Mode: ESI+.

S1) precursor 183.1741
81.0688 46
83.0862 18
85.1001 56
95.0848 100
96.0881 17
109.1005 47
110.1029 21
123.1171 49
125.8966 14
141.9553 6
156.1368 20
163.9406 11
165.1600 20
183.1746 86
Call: The ion is C12H23O+. Estimated probability 1.00. Eluted at 6.3 min.
Peaks: 183.1746 C12H23O+ (precursor); 123.1171 C9H15+ (C3H8O lost); 109.1005 C8H13+ (C4H10O lost); 95.0848 C7H11+ (C5H12O lost); 85.1001 C6H13+ (C6H10O lost); 83.0862 C6H11+; 81.0688 C6H9+

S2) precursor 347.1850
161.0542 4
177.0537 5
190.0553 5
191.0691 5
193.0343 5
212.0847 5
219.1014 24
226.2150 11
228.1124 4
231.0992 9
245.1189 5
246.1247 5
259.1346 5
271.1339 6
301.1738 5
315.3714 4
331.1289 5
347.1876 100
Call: The ion is C20H27O5+. Estimated probability 0.98. Eluted at 5.2 min.
Peaks: 347.1876 C20H27O5+ (precursor); 271.1339 C17H19O3+ (C3H8O2 lost); 259.1346 C16H19O3+ (C4H8O2 lost); 245.1189 C15H17O3+; 231.0992 C14H15O3+; 219.1014 C13H15O3+; 191.0691 C11H11O3+; 177.0537 C10H9O3+

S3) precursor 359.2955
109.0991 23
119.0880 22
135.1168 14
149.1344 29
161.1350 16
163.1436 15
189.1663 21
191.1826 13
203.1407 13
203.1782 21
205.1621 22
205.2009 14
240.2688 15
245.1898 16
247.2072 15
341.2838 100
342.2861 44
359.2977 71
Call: The ion is C24H39O2+. Estimated probability 0.91. Eluted at 6.8 min.
Peaks: 359.2977 C24H39O2+ (precursor); 341.2838 C24H37O+ (H2O lost); 247.2072 C17H27O+; 245.1898 C17H25O+; 203.1782 C15H23+; 203.1407 C14H19O+; 135.1168 C10H15+; 109.0991 C8H13+

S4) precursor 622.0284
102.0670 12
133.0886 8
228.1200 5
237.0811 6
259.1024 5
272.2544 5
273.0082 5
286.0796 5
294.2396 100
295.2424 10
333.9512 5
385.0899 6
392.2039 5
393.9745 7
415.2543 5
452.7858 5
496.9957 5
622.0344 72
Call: No confident match or formula. Eluted at 4.8 min.

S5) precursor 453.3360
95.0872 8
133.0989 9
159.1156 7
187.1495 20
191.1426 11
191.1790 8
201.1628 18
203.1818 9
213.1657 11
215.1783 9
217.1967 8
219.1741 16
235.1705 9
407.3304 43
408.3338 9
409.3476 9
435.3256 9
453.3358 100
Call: The ion is C30H45O3+. Estimated probability 1.00. Eluted at 5.0 min.
Peaks: 453.3358 C30H45O3+ (precursor); 435.3256 C30H43O2+ (H2O lost); 409.3476 C29H45O+ (CO2 lost); 407.3304 C29H43O+ (CH2O2 lost); 235.1705 C15H23O2+; 219.1741 C15H23O+; 217.1967 C16H25+; 215.1783 C16H23+; 213.1657 C16H21+; 201.1628 C15H21+; 191.1790 C14H23+; 191.1426 C13H19O+; 187.1495 C14H19+; 159.1156 C12H15+; 95.0872 C7H11+

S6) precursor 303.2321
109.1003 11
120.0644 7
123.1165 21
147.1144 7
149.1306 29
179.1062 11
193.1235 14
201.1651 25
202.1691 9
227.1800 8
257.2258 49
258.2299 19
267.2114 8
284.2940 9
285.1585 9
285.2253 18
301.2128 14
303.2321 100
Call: The ion is C20H31O2+. Estimated probability 1.00. Eluted at 5.3 min.
Peaks: 303.2321 C20H31O2+ (precursor); 267.2114 C20H27+ (2 H2O lost); 257.2258 C19H29+ (CH2O2 lost); 227.1800 C17H23+ (C3H8O2 lost); 201.1651 C15H21+; 193.1235 C12H17O2+; 179.1062 C11H15O2+; 149.1306 C11H17+; 123.1165 C9H15+; 109.1003 C8H13+

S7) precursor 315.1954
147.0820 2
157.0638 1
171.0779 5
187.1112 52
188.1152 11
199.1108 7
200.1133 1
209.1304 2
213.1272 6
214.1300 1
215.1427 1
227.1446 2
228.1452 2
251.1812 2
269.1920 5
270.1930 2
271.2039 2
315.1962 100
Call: C20H26O3, seen as [M+H]+. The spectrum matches 1,4a-dimethyl-9-oxo-7-propan-2-yl-3,4,10,10a-tetrahydro-2H-phenanthrene-1-carboxylic acid, CC(C)c1ccc2c(c1)C(=O)CC1C(C)(C(=O)O)CCCC21C (MSI level 2). (Lipids and lipid-like molecules > Prenol lipids). Eluted at 5.7 min.
Peaks: 315.1962 C20H27O3+ (precursor); 271.2039 C19H27O+ (CO2 lost); 269.1920 C19H25O+ (CH2O2 lost); 251.1812 C19H23+ (CH2O2 + H2O lost); 227.1446 C16H19O+ (C4H8O2 lost); 215.1427 C15H19O+; 213.1272 C15H17O+; 209.1304 C16H17+; 199.1108 C14H15O+; 187.1112 C13H15O+; 157.0638 C11H9O+; 147.0820 C10H11O+

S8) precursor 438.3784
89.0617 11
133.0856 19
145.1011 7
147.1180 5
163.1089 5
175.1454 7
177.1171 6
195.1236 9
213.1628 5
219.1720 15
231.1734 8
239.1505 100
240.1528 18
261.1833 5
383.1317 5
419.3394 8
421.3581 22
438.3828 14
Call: The ion is C23H52NO6+. Another ion of the same compound would help confirm this. Estimated probability 0.93. Eluted at 7.0 min.
Peaks: 438.3828 C23H52NO6+ (precursor); 239.1505 C10H23O6+; 231.1734 C16H23O+; 219.1720 C15H23O+; 213.1628 C16H21+; 195.1236 C8H19O5+; 147.1180 C11H15+; 145.1011 C11H13+

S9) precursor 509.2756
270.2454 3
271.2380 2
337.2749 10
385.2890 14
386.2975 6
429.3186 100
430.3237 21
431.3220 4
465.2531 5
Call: Likely formula C22H46O9S ([M+Na]+, ion C22H46NaO9S+). Class: Organic sulfuric acids and derivatives. Estimated probability 0.92. Eluted at 5.9 min.
Chance of each structure for C22H46O9S [M+Na]+: C12-alkyl-5-ethoxy-sulfate, CCCCCCCCCCCCOCCOCCOCCOCCOCCOS(=O)(=O)O 0.43; other 0.57
Peaks: 429.3186 C22H46NaO6+ (SO3 lost); 385.2890 C20H42NaO5+; 337.2749 C21H37O3+

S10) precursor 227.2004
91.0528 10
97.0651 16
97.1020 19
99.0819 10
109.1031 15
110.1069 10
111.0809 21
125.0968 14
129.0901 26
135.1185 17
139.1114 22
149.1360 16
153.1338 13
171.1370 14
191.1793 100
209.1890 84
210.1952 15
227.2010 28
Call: Likely formula C14H26O2 ([M+H]+, ion C14H27O2+). Estimated probability 0.92. Eluted at 6.6 min.
Peaks: 227.2010 C14H27O2+ (precursor); 209.1890 C14H25O+ (H2O lost); 191.1793 C14H23+ (2 H2O lost); 171.1370 C10H19O2+ (C4H8 lost); 139.1114 C9H15O+ (C5H12O lost); 129.0901 C7H13O2+ (C7H14 lost); 125.0968 C8H13O+; 111.0809 C7H11O+; 99.0819 C6H11O+; 97.1020 C7H13+; 97.0651 C6H9O+; 91.0528 C7H7+

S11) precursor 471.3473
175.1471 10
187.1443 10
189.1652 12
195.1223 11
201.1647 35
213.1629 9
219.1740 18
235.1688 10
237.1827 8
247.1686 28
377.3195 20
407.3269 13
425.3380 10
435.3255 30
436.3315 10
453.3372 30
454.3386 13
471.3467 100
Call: The ion is C30H47O4+. Class: Prenol lipids. Estimated probability 1.00. Eluted at 6.1 min.
Peaks: 471.3467 C30H47O4+ (precursor); 453.3372 C30H45O3+ (H2O lost); 435.3255 C30H43O2+ (2 H2O lost); 425.3380 C29H45O2+ (CH2O2 lost); 407.3269 C29H43O+ (CH2O2 + H2O lost); 377.3195 C28H41+ (C2H6O4 lost); 247.1686 C16H23O2+; 237.1827 C15H25O2+; 235.1688 C15H23O2+; 219.1740 C15H23O+; 213.1629 C16H21+; 201.1647 C15H21+; 189.1652 C14H21+; 175.1471 C13H19+

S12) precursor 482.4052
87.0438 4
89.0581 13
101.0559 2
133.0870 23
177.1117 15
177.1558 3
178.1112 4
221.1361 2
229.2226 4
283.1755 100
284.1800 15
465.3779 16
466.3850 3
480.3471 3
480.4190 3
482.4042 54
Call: Likely formula C25H52O7 ([M+NH4]+, ion C25H56NO7+). Class: Organooxygen compounds. Estimated probability 0.95. Eluted at 6.9 min.
Chance of each structure for C25H52O7 [M+NH4]+: CCCCCCCCCCCCCOCCOCCOCCOCCOCCOCCO 0.30; CCCCCCCCCCCC(C)OCCOCCOCCOCCOCCOCCO (in silico) 0.06; CCCCCCC(CCCCC)COCCOCCOCCOCCOCCOCCO 0.03; other 0.61
Peaks: 482.4042 C25H56NO7+ (precursor); 465.3779 C25H53O7+ (NH3 lost); 283.1755 C12H27O7+

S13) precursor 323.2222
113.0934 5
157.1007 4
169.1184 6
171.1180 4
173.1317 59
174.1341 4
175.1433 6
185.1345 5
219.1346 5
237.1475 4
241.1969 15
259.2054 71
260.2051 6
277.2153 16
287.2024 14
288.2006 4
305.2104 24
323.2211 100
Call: The ion is C19H31O4+. Estimated probability 0.99. Eluted at 4.8 min.
Peaks: 323.2211 C19H31O4+ (precursor); 305.2104 C19H29O3+ (H2O lost); 287.2024 C19H27O2+ (2 H2O lost); 277.2153 C18H29O2+ (CH2O2 lost); 259.2054 C18H27O+ (CH2O2 + H2O lost); 241.1969 C18H25+ (CH6O4 lost); 237.1475 C14H21O3+ (C5H10O lost); 173.1317 C13H17+; 171.1180 C13H15+; 157.1007 C12H13+

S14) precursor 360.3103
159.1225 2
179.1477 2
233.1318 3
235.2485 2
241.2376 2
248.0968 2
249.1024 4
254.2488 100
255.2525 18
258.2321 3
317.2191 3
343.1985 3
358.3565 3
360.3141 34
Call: Likely formula C20H41NO4 ([M+H]+, ion C20H42NO4+). Class: Carboxylic acids and derivatives. Estimated probability 0.96. Eluted at 6.1 min.
Chance of each structure for C20H41NO4 [M+H]+: CCCCCCCCCCCCN(CCOCCOCCO)C(C)=O (in silico) 0.14; other 0.86
Peaks: 360.3141 C20H42NO4+ (precursor); 254.2488 C16H32NO+

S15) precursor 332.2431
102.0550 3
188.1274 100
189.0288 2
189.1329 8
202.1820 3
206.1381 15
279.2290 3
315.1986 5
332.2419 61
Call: Likely formula C17H33NO5 ([M+H]+, ion C17H34NO5+). Class: Fatty Acyls. Estimated probability 0.93. Eluted at 4.9 min.
Chance of each structure for C17H33NO5 [M+H]+: CCCCCCCC(=O)OCCCNC(=O)C(O)C(C)(C)CO (in silico) 0.18; other 0.82
Peaks: 332.2419 C17H34NO5+ (precursor); 206.1381 C9H20NO4+; 188.1274 C9H18NO3+

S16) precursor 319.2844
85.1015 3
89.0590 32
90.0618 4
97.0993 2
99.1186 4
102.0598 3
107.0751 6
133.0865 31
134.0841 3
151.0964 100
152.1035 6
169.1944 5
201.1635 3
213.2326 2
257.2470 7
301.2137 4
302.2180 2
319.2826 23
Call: Level 3: C18H38O4 | [M+H]+ | Triethylene Glycol Monododecyl Ether or isomer | CCCCCCCCCCCCOCCOCCOCCO Chain isomers are possible. Eluted at 6.7 min.
Peaks: 319.2826 C18H39O4+ (precursor); 151.0964 C6H15O4+; 99.1186 C7H15+; 97.0993 C7H13+; 85.1015 C6H13+

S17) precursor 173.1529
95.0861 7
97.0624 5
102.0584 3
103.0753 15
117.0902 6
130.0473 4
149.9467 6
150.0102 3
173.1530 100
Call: Likely formula C10H20O2 ([M+H]+, ion C10H21O2+). Estimated probability 0.97. Eluted at 5.5 min.
Chance of each structure for C10H20O2 [M+H]+: Methyl nonanoate, CCCCCCCCC(=O)OC 0.43; Capric acid, CCCCCCCCCC(=O)O 0.10; 2-Methylbutyl 2-methylbutanoate, CCC(C)COC(=O)C(C)CC 0.04; other 0.43
Peaks: 173.1530 C10H21O2+ (precursor); 117.0902 C6H13O2+ (C4H8 lost); 103.0753 C5H11O2+ (C5H10 lost); 95.0861 C7H11+ (C3H10O2 lost)

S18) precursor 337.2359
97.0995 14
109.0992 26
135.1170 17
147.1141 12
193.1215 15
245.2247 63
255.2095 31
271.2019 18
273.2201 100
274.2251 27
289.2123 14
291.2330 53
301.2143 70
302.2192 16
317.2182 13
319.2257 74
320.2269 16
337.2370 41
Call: Likely formula C20H32O4 ([M+H]+, ion C20H33O4+). Estimated probability 0.96. Eluted at 4.8 min.
Peaks: 337.2370 C20H33O4+ (precursor); 319.2257 C20H31O3+ (H2O lost); 301.2143 C20H29O2+ (2 H2O lost); 291.2330 C19H31O2+ (CH2O2 lost); 273.2201 C19H29O+ (CH2O2 + H2O lost); 255.2095 C19H27+ (CH6O4 lost); 245.2247 C18H29+ (C2H4O4 lost); 193.1215 C12H17O2+; 135.1170 C10H15+; 109.0992 C8H13+; 97.0995 C7H13+

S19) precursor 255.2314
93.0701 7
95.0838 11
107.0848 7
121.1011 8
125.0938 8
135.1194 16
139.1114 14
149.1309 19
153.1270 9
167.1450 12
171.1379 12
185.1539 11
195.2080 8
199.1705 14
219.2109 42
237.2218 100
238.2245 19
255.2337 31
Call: The ion is C16H31O2+. Estimated probability 0.99. Eluted at 7.2 min.
Peaks: 255.2337 C16H31O2+ (precursor); 237.2218 C16H29O+ (H2O lost); 219.2109 C16H27+ (2 H2O lost); 199.1705 C12H23O2+ (C4H8 lost); 185.1539 C11H21O2+ (C5H10 lost); 171.1379 C10H19O2+ (C6H12 lost); 153.1270 C10H17O+; 139.1114 C9H15O+; 121.1011 C9H13+; 107.0848 C8H11+; 95.0838 C7H11+; 93.0701 C7H9+

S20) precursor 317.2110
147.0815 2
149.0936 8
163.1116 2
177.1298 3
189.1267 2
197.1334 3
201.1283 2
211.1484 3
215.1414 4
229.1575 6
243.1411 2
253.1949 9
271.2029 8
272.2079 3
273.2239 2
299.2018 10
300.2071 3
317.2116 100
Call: The ion is C20H29O3+. Class: Prenol lipids. Estimated probability 1.00. Eluted at 5.6 min.
Peaks: 317.2116 C20H29O3+ (precursor); 299.2018 C20H27O2+ (H2O lost); 273.2239 C19H29O+ (CO2 lost); 271.2029 C19H27O+ (CH2O2 lost); 253.1949 C19H25+ (CH2O2 + H2O lost); 229.1575 C16H21O+ (C4H8O2 lost); 215.1414 C15H19O+; 211.1484 C16H19+; 201.1283 C14H17O+; 197.1334 C15H17+; 189.1267 C13H17O+; 163.1116 C11H15O+; 147.0815 C10H11O+

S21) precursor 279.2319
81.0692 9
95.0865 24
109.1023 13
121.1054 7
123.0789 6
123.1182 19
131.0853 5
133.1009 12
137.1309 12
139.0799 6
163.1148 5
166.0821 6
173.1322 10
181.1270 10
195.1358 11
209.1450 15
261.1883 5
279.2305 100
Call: The ion is C18H31O2+. Class: Fatty Acyls. Estimated probability 1.00. Eluted at 6.0 min.
Peaks: 279.2305 C18H31O2+ (precursor); 195.1358 C12H19O2+ (C6H12 lost); 137.1309 C10H17+; 133.1009 C10H13+; 131.0853 C10H11+; 123.1182 C9H15+; 123.0789 C8H11O+; 109.1023 C8H13+; 95.0865 C7H11+; 81.0692 C6H9+

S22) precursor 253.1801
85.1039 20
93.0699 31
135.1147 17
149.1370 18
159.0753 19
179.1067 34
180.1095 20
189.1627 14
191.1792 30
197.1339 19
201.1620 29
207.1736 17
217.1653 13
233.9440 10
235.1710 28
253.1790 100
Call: The ion is C15H25O3+. Estimated probability 0.98. Eluted at 5.2 min.
Peaks: 253.1790 C15H25O3+ (precursor); 235.1710 C15H23O2+ (H2O lost); 207.1736 C14H23O+ (CH2O2 lost); 191.1792 C14H23+ (CH2O3 lost); 189.1627 C14H21+ (CH2O2 + H2O lost); 179.1067 C11H15O2+ (C4H10O lost); 135.1147 C10H15+; 93.0699 C7H9+

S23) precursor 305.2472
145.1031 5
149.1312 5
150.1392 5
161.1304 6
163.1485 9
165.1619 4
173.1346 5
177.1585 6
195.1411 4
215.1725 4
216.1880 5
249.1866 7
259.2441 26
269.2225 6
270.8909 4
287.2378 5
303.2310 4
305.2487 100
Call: The ion is C20H33O2+. Estimated probability 0.99. Eluted at 7.3 min.
Peaks: 305.2487 C20H33O2+ (precursor); 287.2378 C20H31O+ (H2O lost); 259.2441 C19H31+ (CH2O2 lost); 249.1866 C16H25O2+ (C4H8 lost); 165.1619 C12H21+; 163.1485 C12H19+; 161.1304 C12H17+; 149.1312 C11H17+

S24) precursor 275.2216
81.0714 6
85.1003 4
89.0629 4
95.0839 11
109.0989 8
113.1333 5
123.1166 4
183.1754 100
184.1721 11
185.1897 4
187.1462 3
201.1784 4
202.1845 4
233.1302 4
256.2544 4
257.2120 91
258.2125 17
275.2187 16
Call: [M+H]+ of MG 12:0, C15H30O4. Estimated probability 0.90. Eluted at 5.8 min.
Peaks: 275.2187 C15H31O4+ (precursor); 257.2120 C15H29O3+ (H2O lost); 185.1897 C12H25O+ (C3H6O3 lost); 183.1754 C12H23O+ (C3H8O3 lost); 123.1166 C9H15+; 113.1333 C8H17+; 95.0839 C7H11+; 85.1003 C6H13+; 81.0714 C6H9+

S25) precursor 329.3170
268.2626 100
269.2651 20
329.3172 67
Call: Likely formula C19H40N2O2 ([M+H]+, ion C19H41N2O2+). Estimated probability 0.96. Eluted at 5.3 min.
Chance of each structure for C19H40N2O2 [M+H]+: N,N-dimethyl-3-(tetradecanoylamino)propan-1-amine oxide, CCCCCCCCCCCCCC(=O)NCCC[N+](C)(C)[O-] 0.46; other 0.54
Peaks: 329.3172 C19H41N2O2+ (precursor); 268.2626 C17H34NO+ (C2H7NO lost)

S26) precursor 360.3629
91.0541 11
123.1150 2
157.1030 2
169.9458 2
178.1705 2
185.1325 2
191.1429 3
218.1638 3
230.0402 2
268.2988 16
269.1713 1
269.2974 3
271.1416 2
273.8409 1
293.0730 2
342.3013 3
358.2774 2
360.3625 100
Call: Cetalkonium, CCCCCCCCCCCCCCCC[N+](C)(C)Cc1ccccc1 or a close isomer (C25H46N, [M]+). Class: Benzene and substituted derivatives. Estimated probability 0.94. Eluted at 7.0 min.
Chance of each structure: Cetalkonium, CCCCCCCCCCCCCCCC[N+](C)(C)Cc1ccccc1 as [M]+ 0.48; N-benzyloctadecan-1-amine, CCCCCCCCCCCCCCCCCCNCc1ccccc1 as [M+H]+ 0.03; other 0.49
Peaks: 360.3625 C25H46N+ (precursor); 268.2988 C18H38N+ (C7H8 lost); 123.1150 C9H15+; 91.0541 C7H7+

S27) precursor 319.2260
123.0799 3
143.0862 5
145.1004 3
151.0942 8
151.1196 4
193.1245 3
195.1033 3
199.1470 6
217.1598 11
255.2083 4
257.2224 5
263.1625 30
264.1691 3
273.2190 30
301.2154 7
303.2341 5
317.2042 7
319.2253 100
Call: The ion is C20H31O3+. Estimated probability 0.99. Eluted at 6.1 min.
Peaks: 319.2253 C20H31O3+ (precursor); 301.2154 C20H29O2+ (H2O lost); 273.2190 C19H29O+ (CH2O2 lost); 263.1625 C16H23O3+ (C4H8 lost); 255.2083 C19H27+ (CH2O2 + H2O lost); 217.1598 C15H21O+; 199.1470 C15H19+; 195.1033 C11H15O3+; 145.1004 C11H13+; 143.0862 C11H11+; 123.0799 C8H11O+

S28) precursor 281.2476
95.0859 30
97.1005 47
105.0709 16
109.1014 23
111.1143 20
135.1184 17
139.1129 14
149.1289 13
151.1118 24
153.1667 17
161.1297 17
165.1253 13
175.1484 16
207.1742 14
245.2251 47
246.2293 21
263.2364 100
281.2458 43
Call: The ion is C18H33O2+. Class: Fatty Acyls. Estimated probability 1.00. Eluted at 6.1 min.
Peaks: 281.2458 C18H33O2+ (precursor); 263.2364 C18H31O+ (H2O lost); 245.2251 C18H29+ (2 H2O lost); 207.1742 C14H23O+ (C4H10O lost); 165.1253 C11H17O+; 151.1118 C10H15O+; 139.1129 C9H15O+; 135.1184 C10H15+; 109.1014 C8H13+; 105.0709 C8H9+; 97.1005 C7H13+; 95.0859 C7H11+

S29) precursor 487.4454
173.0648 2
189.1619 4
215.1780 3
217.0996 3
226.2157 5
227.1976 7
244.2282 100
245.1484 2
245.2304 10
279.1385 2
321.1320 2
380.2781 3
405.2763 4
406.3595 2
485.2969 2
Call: The ion is C28H59N2O4+. Estimated probability 0.93. Eluted at 5.4 min.
Peaks: 244.2282 C14H30NO2+; 227.1976 C14H27O2+; 226.2157 C14H28NO+

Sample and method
Organism: Homo sapiens
Instrument: maXis
Preparation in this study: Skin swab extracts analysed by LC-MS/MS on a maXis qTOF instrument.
Material: skin swab extract
Dataset: skin swabs
MassIVE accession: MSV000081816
